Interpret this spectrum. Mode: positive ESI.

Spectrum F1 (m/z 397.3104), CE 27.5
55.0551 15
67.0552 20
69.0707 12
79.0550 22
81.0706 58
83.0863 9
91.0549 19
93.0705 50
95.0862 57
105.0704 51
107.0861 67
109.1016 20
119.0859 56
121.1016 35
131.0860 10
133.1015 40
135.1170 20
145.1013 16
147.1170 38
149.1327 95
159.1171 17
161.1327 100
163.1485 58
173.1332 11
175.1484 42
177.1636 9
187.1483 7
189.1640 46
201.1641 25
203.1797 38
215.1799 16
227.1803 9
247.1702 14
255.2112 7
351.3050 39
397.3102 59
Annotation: Level 3: related to the [M+H]+ ion of 3-Hydroxy-11-ursen-28,13-olide, CC1CCC23CCC4(C)C5(C)CCC6C(C)(C)C(O)CCC6(C)C5C=CC4(OC2=O)C3C1C, with -C3H6O (-58.0419 Da). 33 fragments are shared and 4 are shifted. That gives C27H40O2 ([M+H]+). The formula is firmer than the structure.
Peak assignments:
- 55.0551 C4H7+
- 67.0552 C5H7+
- 69.0707 C5H9+
- 79.0550 C6H7+
- 81.0706 C6H9+
- 91.0549 C7H7+
- 93.0705 C7H9+
- 95.0862 C7H11+
- 105.0704 C8H9+
- 107.0861 C8H11+
- 109.1016 C8H13+
- 119.0859 C9H11+
- 121.1016 C9H13+
- 131.0860 C10H11+
- 133.1015 C10H13+
- 135.1170 C10H15+
- 145.1013 C11H13+
- 147.1170 C11H15+
- 149.1327 C11H17+
- 159.1171 C12H15+
- 161.1327 C12H17+
- 163.1485 C12H19+
- 173.1332 C13H17+
- 175.1484 C13H19+
- 177.1636 C13H21+
- 187.1483 C14H19+
- 189.1640 C14H21+
- 201.1641 C15H21+ (loss of C12H20O2)
- 203.1797 C15H23+ (loss of C12H18O2)
- 215.1799 C16H23+ (loss of C11H18O2)
- 247.1702 C16H23O2+ (loss of C11H18)
- 351.3050 C26H39+ (loss of CH2O2)
- 397.3102 C27H41O2+ precursor

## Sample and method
Organism listed for the study: Perilla frutescens
MS platform: Q Exactive
Dataset: Reference metabolome of Perilla frutescens, several tissues, redundant spectra removed
